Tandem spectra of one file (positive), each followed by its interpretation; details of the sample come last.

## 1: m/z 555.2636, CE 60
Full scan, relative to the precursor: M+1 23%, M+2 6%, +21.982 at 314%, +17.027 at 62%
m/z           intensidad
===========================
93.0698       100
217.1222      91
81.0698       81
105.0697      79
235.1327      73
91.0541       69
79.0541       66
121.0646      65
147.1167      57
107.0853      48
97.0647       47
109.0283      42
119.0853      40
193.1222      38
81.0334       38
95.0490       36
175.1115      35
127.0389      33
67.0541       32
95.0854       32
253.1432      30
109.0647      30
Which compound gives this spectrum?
Formula only (level 4): C24H42O14, [M+H]+. Observed at 5.7 min.
Assigned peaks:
253.1432: C14H21O4+
235.1327: C14H19O3+
217.1222: C14H17O2+
193.1222: C12H17O2+
175.1115: C12H15O+
147.1167: C11H15+
127.0389: C6H7O3+
121.0646: C8H9O+
119.0853: C9H11+
109.0647: C7H9O+
109.0283: C6H5O2+
107.0853: C8H11+
105.0697: C8H9+
97.0647: C6H9O+
95.0854: C7H11+
95.0490: C6H7O+
93.0698: C7H9+
91.0541: C7H7+
81.0698: C6H9+
81.0334: C5H5O+
79.0541: C6H7+
67.0541: C5H7+

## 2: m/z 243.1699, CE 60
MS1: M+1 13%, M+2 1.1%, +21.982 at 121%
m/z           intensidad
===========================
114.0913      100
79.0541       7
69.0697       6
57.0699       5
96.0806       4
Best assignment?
C12H23N2O3+; most likely C12H22N2O3 as [M+H]+. No structure assigned. Observed at 5.7 min.
Assigned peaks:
114.0913: C6H12NO+
96.0806: C6H10N+
79.0541: C6H7+
69.0697: C5H9+
57.0699: C4H9+

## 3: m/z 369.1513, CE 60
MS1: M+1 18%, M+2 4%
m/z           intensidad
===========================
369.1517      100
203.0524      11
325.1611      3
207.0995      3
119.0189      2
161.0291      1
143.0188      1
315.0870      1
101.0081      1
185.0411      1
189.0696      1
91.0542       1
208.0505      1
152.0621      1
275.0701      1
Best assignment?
C16H26NaO8+; most likely C16H26O8 as [M+Na]+. No structure assigned. Observed at 5.7 min.
Assigned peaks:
369.1517: C16H26NaO8+ (precursor)
325.1611: C15H26NaO6+ (loss of CO2)
207.0995: C10H16NaO3+
203.0524: C6H12NaO6+
189.0696: C15H9+
185.0411: C6H10NaO5+
143.0188: C2H7O7+
91.0542: C7H7+

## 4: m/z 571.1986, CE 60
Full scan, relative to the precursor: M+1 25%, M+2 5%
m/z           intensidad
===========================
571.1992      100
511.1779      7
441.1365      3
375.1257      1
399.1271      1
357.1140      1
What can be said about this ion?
C24H36NaO14+; most likely C24H36O14 as [M+Na]+. No structure assigned. Observed at 5.7 min.
Assigned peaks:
571.1992: C24H36NaO14+ (precursor)
511.1779: C22H32NaO12+ (loss of C2H4O2)
441.1365: C18H26NaO11+
399.1271: C18H23O10+
375.1257: C14H24NaO10+

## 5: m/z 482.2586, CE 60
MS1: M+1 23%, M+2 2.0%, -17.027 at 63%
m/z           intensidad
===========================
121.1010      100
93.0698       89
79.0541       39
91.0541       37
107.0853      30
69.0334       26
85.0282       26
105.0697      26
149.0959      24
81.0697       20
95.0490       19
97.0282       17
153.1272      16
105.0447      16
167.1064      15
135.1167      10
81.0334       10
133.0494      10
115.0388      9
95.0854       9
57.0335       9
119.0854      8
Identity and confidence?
Level 3: related to the [M+NH4]+ ion of a known compound, CC1(C)C2CC=C(COC3OC(COC4OCC(O)(CO)C4O)C(O)C(O)C3O)C1C2, with +H2O (+18.0106 Da). That gives C21H40NO11+. The link is tentative. Observed at 5.7 min.
Assigned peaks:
153.1272: C10H17O+
149.0959: C10H13O+
135.1167: C10H15+
133.0494: C5H9O4+
119.0854: C9H11+
115.0388: C5H7O3+
107.0853: C8H11+
105.0697: C8H9+
97.0282: C5H5O2+
95.0854: C7H11+
95.0490: C6H7O+
93.0698: C7H9+
91.0541: C7H7+
85.0282: C4H5O2+
81.0697: C6H9+
81.0334: C5H5O+
79.0541: C6H7+
69.0334: C4H5O+
57.0335: C3H5O+

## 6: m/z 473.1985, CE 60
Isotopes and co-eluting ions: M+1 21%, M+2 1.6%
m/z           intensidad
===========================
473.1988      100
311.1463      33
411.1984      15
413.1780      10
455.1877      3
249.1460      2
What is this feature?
C20H34NaO11+; most likely C20H34O11 as [M+Na]+. No structure assigned. Observed at 5.7 min.
Ranked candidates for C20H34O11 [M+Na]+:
CC(CC=CCC(C)C(CC(=O)O)OC1OC(CO)C(O)C(O)C1O)C(O)CC(=O)O 15%
none of these 85%
Assigned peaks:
473.1988: C20H34NaO11+ (precursor)
455.1877: C20H32NaO10+ (loss of H2O)
413.1780: C18H30NaO9+ (loss of C2H4O2)
411.1984: C19H32NaO8+ (loss of CH2O3)
311.1463: C14H24NaO6+
249.1460: C13H22NaO3+

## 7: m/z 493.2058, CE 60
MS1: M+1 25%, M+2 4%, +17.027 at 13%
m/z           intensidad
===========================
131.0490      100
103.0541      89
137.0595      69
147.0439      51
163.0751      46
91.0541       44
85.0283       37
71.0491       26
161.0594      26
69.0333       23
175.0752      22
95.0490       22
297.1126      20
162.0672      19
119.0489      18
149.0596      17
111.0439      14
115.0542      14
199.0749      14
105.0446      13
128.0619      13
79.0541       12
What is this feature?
C25H33O10+; most likely C25H32O10 as [M+H]+. No structure assigned. Observed at 5.7 min.
Assigned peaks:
297.1126: C18H17O4+
199.0749: C13H11O2+
175.0752: C11H11O2+
163.0751: C10H11O2+
162.0672: C10H10O2+•
161.0594: C10H9O2+
149.0596: C9H9O2+
147.0439: C9H7O2+
137.0595: C8H9O2+
131.0490: C9H7O+
128.0619: C10H8+•
119.0489: C8H7O+
115.0542: C9H7+
111.0439: C6H7O2+
103.0541: C8H7+
95.0490: C6H7O+
91.0541: C7H7+
85.0283: C4H5O2+
79.0541: C6H7+
71.0491: C4H7O+
69.0333: C4H5O+

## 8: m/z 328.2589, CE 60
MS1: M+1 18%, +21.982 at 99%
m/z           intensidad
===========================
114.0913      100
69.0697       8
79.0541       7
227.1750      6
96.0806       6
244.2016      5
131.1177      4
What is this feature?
C17H34N3O3+; most likely C17H33N3O3 as [M+H]+. No structure assigned. Observed at 5.8 min.
Ranked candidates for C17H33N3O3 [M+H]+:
CCCCC(=O)NCCCCCC(=O)NCCCCCC(N)=O (in silico) 15%
none of these 85%
Assigned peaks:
244.2016: C12H26N3O2+ (loss of C5H8O)
227.1750: C12H23N2O2+
131.1177: C6H15N2O+
114.0913: C6H12NO+
96.0806: C6H10N+
79.0541: C6H7+
69.0697: C5H9+

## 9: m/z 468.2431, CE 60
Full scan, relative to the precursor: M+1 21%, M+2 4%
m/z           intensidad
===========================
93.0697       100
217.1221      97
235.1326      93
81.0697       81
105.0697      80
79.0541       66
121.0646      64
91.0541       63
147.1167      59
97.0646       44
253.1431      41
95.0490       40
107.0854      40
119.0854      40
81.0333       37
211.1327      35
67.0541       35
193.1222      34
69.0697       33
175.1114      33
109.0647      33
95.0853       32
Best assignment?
C20H38NO11+; most likely C20H34O11 as [M+NH4]+. No structure assigned. Observed at 5.8 min.
Assigned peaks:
253.1431: C14H21O4+
235.1326: C14H19O3+
217.1221: C14H17O2+
211.1327: C12H19O3+
193.1222: C12H17O2+
175.1114: C12H15O+
147.1167: C11H15+
121.0646: C8H9O+
119.0854: C9H11+
109.0647: C7H9O+
107.0854: C8H11+
105.0697: C8H9+
97.0646: C6H9O+
95.0853: C7H11+
95.0490: C6H7O+
93.0697: C7H9+
91.0541: C7H7+
81.0697: C6H9+
81.0333: C5H5O+
79.0541: C6H7+
69.0697: C5H9+
67.0541: C5H7+

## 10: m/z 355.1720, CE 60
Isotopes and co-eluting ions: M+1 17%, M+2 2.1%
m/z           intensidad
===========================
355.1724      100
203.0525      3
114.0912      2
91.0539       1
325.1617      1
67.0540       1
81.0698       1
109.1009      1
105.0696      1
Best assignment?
C16H28NaO7+; most likely C16H28O7 as [M+Na]+. No structure assigned. Observed at 5.8 min.
Ranked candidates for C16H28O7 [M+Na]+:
2,6-Fenchanediol 2-O-b-glucoside, CC1(C)C2CC(O)C(C)(C2)C1OC1OC(CO)C(O)C(O)C1O 10%
CC1(C)C2CC(OC3OC(CO)C(O)C(O)C3O)C1(C)CC2O 6%
CC1(C)C2CC(O)C1(C)CC2OC1OC(CO)C(O)C(O)C1O 5%
CC1(C)C2CC(O)C1(C)C(OC1OC(CO)C(O)C(O)C1O)C2 3%
none of these 76%
Assigned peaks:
355.1724: C16H28NaO7+ (precursor)
325.1617: C15H26NaO6+ (loss of CH2O)
203.0525: C6H12NaO6+
109.1009: C8H13+
105.0696: C8H9+
91.0539: C7H7+
81.0698: C6H9+
67.0540: C5H7+

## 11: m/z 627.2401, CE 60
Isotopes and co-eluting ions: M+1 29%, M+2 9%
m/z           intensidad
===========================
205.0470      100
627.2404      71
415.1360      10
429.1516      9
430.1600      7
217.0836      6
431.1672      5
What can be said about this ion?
C31H40NaO12+; most likely C31H40O12 as [M+Na]+. No structure assigned. Class: Dibenzylbutane lignans. Observed at 5.8 min.
Ranked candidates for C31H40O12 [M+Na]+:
COc1cc(C(O)C(CO)Oc2c(OC)cc(C(O)C(CO)Oc3ccc(CCCO)cc3OC)cc2OC)ccc1O (in silico) 16%
COc1cc(C(O)C(CO)Oc2ccc(C(O)C(CO)Oc3c(OC)cc(CCCO)cc3OC)cc2OC)ccc1O 15%
none of these 69%
Assigned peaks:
627.2404: C31H40NaO12+ (precursor)
431.1672: C21H28NaO8+
429.1516: C21H26NaO8+
415.1360: C20H24NaO8+
217.0836: C11H14NaO3+
205.0470: C9H10NaO4+

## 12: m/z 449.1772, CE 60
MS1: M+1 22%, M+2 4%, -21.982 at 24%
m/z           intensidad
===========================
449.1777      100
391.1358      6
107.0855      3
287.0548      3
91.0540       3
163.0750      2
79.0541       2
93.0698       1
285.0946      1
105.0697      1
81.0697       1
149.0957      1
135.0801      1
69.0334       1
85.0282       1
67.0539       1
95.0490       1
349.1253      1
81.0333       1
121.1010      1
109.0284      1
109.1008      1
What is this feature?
C21H30NaO9+; most likely C21H30O9 as [M+Na]+. No structure assigned. Observed at 5.8 min.
Assigned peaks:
449.1777: C21H30NaO9+ (precursor)
391.1358: C18H24NaO8+ (loss of C3H6O)
349.1253: C16H22NaO7+
285.0946: C11H18NaO7+
163.0750: C10H11O2+
149.0957: C10H13O+
135.0801: C9H11O+
121.1010: C9H13+
109.1008: C8H13+
109.0284: C6H5O2+
107.0855: C8H11+
105.0697: C8H9+
95.0490: C6H7O+
93.0698: C7H9+
91.0540: C7H7+
85.0282: C4H5O2+
81.0697: C6H9+
81.0333: C5H5O+
79.0541: C6H7+
69.0334: C4H5O+
67.0539: C5H7+

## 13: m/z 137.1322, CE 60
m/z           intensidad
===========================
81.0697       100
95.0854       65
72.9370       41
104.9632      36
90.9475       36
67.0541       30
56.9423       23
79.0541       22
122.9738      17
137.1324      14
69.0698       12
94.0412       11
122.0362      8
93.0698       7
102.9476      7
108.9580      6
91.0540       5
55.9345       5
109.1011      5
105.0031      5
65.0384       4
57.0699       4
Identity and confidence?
The ion is C10H17+. Observed at 5.8 min.
Assigned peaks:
137.1324: C10H17+ (precursor)
109.1011: C8H13+ (loss of C2H4)
95.0854: C7H11+ (loss of C3H6)
93.0698: C7H9+ (loss of C3H8)
81.0697: C6H9+ (loss of C4H8)
79.0541: C6H7+ (loss of C4H10)
69.0698: C5H9+ (loss of C5H8)
67.0541: C5H7+ (loss of C5H10)
65.0384: C5H5+ (loss of C5H12)
57.0699: C4H9+ (loss of C6H8)

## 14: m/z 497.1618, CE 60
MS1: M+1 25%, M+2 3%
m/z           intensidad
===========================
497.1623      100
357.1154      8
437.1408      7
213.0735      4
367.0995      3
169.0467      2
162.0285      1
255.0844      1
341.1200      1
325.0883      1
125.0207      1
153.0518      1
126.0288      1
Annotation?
C21H30NaO12+; most likely C21H30O12 as [M+Na]+. No structure assigned. Observed at 5.8 min.
Assigned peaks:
497.1623: C21H30NaO12+ (precursor)
437.1408: C19H26NaO10+ (loss of C2H4O2)
367.0995: C15H20NaO9+
357.1154: C14H22NaO9+
341.1200: C14H22NaO8+
325.0883: C13H18NaO8+
255.0844: C10H16NaO6+
213.0735: C8H14NaO5+
169.0467: C6H10NaO4+
162.0285: C7H7NaO3+•
153.0518: C6H10NaO3+
125.0207: C4H6NaO3+

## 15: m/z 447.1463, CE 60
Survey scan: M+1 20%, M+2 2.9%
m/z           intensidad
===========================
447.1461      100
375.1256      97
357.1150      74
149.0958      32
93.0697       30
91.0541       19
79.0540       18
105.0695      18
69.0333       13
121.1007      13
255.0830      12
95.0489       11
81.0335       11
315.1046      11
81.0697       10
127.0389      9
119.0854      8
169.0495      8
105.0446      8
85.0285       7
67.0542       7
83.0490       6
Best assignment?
C17H28NaO12+; most likely C17H28O12 as [M+Na]+. No structure assigned. Observed at 5.9 min.
Ranked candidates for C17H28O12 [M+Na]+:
CC(O)C(=O)OCC(COC(=O)C(C)O)(COC(=O)C(C)O)COC(=O)C(C)O 10%
O=C(O)CCOCC(COCCC(=O)O)(COCCC(=O)O)COCCC(=O)O 8%
none of these 82%
Assigned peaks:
447.1461: C17H28NaO12+ (precursor)
375.1256: C14H24NaO10+ (loss of C3H4O2)
357.1150: C14H22NaO9+ (loss of C3H6O3)
315.1046: C12H20NaO8+
255.0830: C10H16NaO6+
169.0495: C8H9O4+
149.0958: C10H13O+
127.0389: C6H7O3+
121.1007: C9H13+
119.0854: C9H11+
105.0695: C8H9+
95.0489: C6H7O+
93.0697: C7H9+
91.0541: C7H7+
85.0285: C4H5O2+
83.0490: C5H7O+
81.0697: C6H9+
81.0335: C5H5O+
79.0540: C6H7+
69.0333: C4H5O+
67.0542: C5H7+

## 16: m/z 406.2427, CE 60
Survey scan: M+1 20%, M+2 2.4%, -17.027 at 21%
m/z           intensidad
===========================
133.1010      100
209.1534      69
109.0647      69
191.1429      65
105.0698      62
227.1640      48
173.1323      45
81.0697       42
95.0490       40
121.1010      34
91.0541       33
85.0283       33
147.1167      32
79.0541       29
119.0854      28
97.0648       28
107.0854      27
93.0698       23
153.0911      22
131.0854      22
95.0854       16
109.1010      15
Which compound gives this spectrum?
C19H36NO8+; most likely C19H32O8 as [M+NH4]+. No structure assigned. Observed at 5.9 min.
Assigned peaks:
227.1640: C13H23O3+
209.1534: C13H21O2+
191.1429: C13H19O+
173.1323: C13H17+
153.0911: C9H13O2+
147.1167: C11H15+
133.1010: C10H13+
131.0854: C10H11+
121.1010: C9H13+
119.0854: C9H11+
109.1010: C8H13+
109.0647: C7H9O+
107.0854: C8H11+
105.0698: C8H9+
97.0648: C6H9O+
95.0854: C7H11+
95.0490: C6H7O+
93.0698: C7H9+
91.0541: C7H7+
85.0283: C4H5O2+
81.0697: C6H9+
79.0541: C6H7+

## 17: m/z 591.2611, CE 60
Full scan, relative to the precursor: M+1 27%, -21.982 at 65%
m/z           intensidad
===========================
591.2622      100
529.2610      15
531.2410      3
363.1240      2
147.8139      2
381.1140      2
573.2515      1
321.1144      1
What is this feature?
C25H44NaO14+; most likely C25H44O14 as [M+Na]+. No structure assigned. Observed at 5.9 min.
Assigned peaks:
591.2622: C25H44NaO14+ (precursor)
573.2515: C25H42NaO13+ (loss of H2O)
531.2410: C23H40NaO12+ (loss of C2H4O2)
529.2610: C24H42NaO11+ (loss of CH2O3)
321.1144: C11H22NaO9+

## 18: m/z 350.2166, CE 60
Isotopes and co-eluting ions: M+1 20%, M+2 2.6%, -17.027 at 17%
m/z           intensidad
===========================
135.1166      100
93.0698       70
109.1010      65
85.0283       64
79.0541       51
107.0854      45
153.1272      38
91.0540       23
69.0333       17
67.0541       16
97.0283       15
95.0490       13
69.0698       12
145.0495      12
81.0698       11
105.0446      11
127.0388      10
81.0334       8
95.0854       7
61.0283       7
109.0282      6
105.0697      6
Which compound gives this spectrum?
C16H32NO7+; most likely C16H28O7 as [M+NH4]+. No structure assigned. Observed at 5.9 min.
Assigned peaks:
153.1272: C10H17O+
145.0495: C6H9O4+
135.1166: C10H15+
127.0388: C6H7O3+
109.1010: C8H13+
109.0282: C6H5O2+
107.0854: C8H11+
105.0697: C8H9+
97.0283: C5H5O2+
95.0854: C7H11+
95.0490: C6H7O+
93.0698: C7H9+
91.0540: C7H7+
85.0283: C4H5O2+
81.0698: C6H9+
81.0334: C5H5O+
79.0541: C6H7+
69.0698: C5H9+
69.0333: C4H5O+
67.0541: C5H7+
61.0283: C2H5O2+

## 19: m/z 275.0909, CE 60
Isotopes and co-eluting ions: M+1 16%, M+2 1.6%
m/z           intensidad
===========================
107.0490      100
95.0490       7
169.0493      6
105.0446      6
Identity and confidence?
Neutral formula C15H14O5 ([M+H]+); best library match phloretin, SMILES O=C(CCc1ccc(O)cc1)c1c(O)cc(O)cc1O. Observed at 5.9 min.
Assigned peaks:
169.0493: C8H9O4+
107.0490: C7H7O+ hydroxybenzyl

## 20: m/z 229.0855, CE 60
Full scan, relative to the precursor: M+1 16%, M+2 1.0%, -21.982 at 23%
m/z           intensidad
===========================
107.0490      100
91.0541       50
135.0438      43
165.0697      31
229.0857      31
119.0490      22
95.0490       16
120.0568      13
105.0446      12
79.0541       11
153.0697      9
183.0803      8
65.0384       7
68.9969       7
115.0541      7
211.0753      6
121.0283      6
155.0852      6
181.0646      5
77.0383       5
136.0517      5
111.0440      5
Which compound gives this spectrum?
C14H13O3+; most likely C14H12O3 as [M+H]+. No structure assigned. Observed at 5.9 min.
Ranked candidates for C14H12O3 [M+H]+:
Resveratrol, Oc1ccc(C=Cc2cc(O)cc(O)c2)cc1 29%
3-[(E)-2-(3-hydroxyphenyl)ethenyl]benzene-1,2-diol, Oc1cccc(C=Cc2cccc(O)c2O)c1 8%
4-[(E)-2-(4-hydroxyphenyl)ethenyl]benzene-1,2-diol, Oc1ccc(C=Cc2ccc(O)c(O)c2)cc1 7%
none of these 56%
Assigned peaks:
229.0857: C14H13O3+ (precursor)
211.0753: C14H11O2+ (loss of H2O)
183.0803: C13H11O+ (loss of CH2O2)
181.0646: C13H9O+ (loss of CH4O2)
165.0697: C13H9+ (loss of CH2O2 + H2O)
155.0852: C12H11+ (loss of C2H2O3)
153.0697: C12H9+ (loss of C2H4O3)
135.0438: C8H7O2+ (loss of C6H6O)
121.0283: C7H5O2+
120.0568: C8H8O+•
119.0490: C8H7O+
115.0541: C9H7+
111.0440: C6H7O2+
107.0490: C7H7O+
95.0490: C6H7O+
91.0541: C7H7+
79.0541: C6H7+
77.0383: C6H5+
68.9969: C3HO2+
65.0384: C5H5+

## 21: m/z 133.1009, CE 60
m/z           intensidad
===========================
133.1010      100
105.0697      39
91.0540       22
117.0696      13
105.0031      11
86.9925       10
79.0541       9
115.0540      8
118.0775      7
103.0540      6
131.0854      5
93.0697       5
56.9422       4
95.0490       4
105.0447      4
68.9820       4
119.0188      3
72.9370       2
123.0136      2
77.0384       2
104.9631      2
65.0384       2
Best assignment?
The ion is C10H13+. Observed at 6.0 min.
Assigned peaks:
133.1010: C10H13+ (precursor)
118.0775: C9H10+•
117.0696: C9H9+ (loss of CH4)
105.0697: C8H9+ (loss of C2H4)
103.0540: C8H7+ (loss of C2H6)
93.0697: C7H9+ (loss of C3H4)
91.0540: C7H7+ (loss of C3H6)
79.0541: C6H7+ (loss of C4H6)
77.0384: C6H5+ (loss of C4H8)
65.0384: C5H5+ (loss of C5H8)

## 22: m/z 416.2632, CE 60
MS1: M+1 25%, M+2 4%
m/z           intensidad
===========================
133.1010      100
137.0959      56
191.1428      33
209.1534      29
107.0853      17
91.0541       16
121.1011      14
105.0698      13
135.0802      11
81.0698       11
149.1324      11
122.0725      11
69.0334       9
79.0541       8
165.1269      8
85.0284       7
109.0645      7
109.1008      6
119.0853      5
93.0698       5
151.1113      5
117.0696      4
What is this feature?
C21H38NO7+; most likely C21H34O7 as [M+NH4]+. No structure assigned. Observed at 6.0 min.
Assigned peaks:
209.1534: C13H21O2+
191.1428: C13H19O+
165.1269: C11H17O+
151.1113: C10H15O+
149.1324: C11H17+
137.0959: C9H13O+
135.0802: C9H11O+
133.1010: C10H13+
122.0725: C8H10O+•
121.1011: C9H13+
119.0853: C9H11+
117.0696: C9H9+
109.1008: C8H13+
109.0645: C7H9O+
107.0853: C8H11+
105.0698: C8H9+
93.0698: C7H9+
91.0541: C7H7+
85.0284: C4H5O2+
81.0698: C6H9+
79.0541: C6H7+
69.0334: C4H5O+

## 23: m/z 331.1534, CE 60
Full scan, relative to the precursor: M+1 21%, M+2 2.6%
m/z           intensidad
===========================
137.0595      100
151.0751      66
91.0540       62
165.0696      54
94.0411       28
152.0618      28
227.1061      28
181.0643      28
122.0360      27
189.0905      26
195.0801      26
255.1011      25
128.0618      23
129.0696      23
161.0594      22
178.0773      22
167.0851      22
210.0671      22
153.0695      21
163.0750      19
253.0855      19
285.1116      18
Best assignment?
The ion is C19H23O5+. Observed at 6.0 min.
Assigned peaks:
285.1116: C17H17O4+ (loss of C2H6O)
255.1011: C16H15O3+ (loss of C3H8O2)
253.0855: C16H13O3+ (loss of C3H10O2)
227.1061: C15H15O2+
210.0671: C14H10O2+•
195.0801: C14H11O+
189.0905: C12H13O2+
181.0643: C13H9O+
178.0773: C14H10+•
167.0851: C13H11+
165.0696: C13H9+
163.0750: C10H11O2+
161.0594: C10H9O2+
153.0695: C12H9+
152.0618: C12H8+•
151.0751: C9H11O2+
137.0595: C8H9O2+
129.0696: C10H9+
128.0618: C10H8+•
122.0360: C7H6O2+•
94.0411: C6H6O+•
91.0540: C7H7+

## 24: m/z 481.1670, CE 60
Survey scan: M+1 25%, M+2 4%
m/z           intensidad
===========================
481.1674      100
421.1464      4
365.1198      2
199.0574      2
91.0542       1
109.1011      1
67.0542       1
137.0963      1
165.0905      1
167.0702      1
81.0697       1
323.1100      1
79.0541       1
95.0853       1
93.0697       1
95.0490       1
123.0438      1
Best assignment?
C21H30NaO11+; most likely C21H30O11 as [M+Na]+. No structure assigned. Observed at 6.0 min.
Ranked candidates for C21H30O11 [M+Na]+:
COC(=O)CC(C)(O)CC(=O)OCC1OC(OCCc2ccc(O)cc2)C(O)C(O)C1O (in silico) 14%
CC(=O)OCC(OC(C)=O)C1OC(OC(C)=O)C(OC(C)=O)C2OC3(CCCCC3)OC12 4%
COC1CC(=O)OC(C=CC(CC(OC(C)=O)C(C)OC(C)=O)OC(C)=O)C1OC(C)=O 4%
none of these 78%
Assigned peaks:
481.1674: C21H30NaO11+ (precursor)
421.1464: C19H26NaO9+ (loss of C2H4O2)
365.1198: C16H22NaO8+
323.1100: C14H20NaO7+
199.0574: C7H12NaO5+
167.0702: C9H11O3+
165.0905: C10H13O2+
137.0963: C9H13O+
123.0438: C7H7O2+
109.1011: C8H13+
95.0853: C7H11+
95.0490: C6H7O+
93.0697: C7H9+
91.0542: C7H7+
81.0697: C6H9+
79.0541: C6H7+
67.0542: C5H7+

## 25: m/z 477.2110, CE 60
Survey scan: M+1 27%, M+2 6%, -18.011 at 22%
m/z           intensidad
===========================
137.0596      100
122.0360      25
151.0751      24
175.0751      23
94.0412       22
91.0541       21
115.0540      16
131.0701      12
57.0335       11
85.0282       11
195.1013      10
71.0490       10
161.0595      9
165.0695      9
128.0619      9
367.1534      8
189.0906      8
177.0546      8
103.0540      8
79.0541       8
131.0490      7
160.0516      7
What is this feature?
C25H33O9+; most likely C25H32O9 as [M+H]+. No structure assigned. Observed at 6.0 min.
Assigned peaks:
367.1534: C22H23O5+
195.1013: C11H15O3+
189.0906: C12H13O2+
177.0546: C10H9O3+
175.0751: C11H11O2+
165.0695: C13H9+
161.0595: C10H9O2+
151.0751: C9H11O2+
137.0596: C8H9O2+
131.0701: C6H11O3+
131.0490: C9H7O+
122.0360: C7H6O2+•
115.0540: C9H7+
103.0540: C8H7+
94.0412: C6H6O+•
91.0541: C7H7+
85.0282: C4H5O2+
79.0541: C6H7+
71.0490: C4H7O+
57.0335: C3H5O+

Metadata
Mass spectrometer: Thermo Q Exactive Orbitrap
Method: positive mode
Run type: pooled QC
Sample: material: Plant; chromatography: Reversed phase; ACQUITY UPLC BEH C18 (100 x 2.1mm,1.7um)
Project: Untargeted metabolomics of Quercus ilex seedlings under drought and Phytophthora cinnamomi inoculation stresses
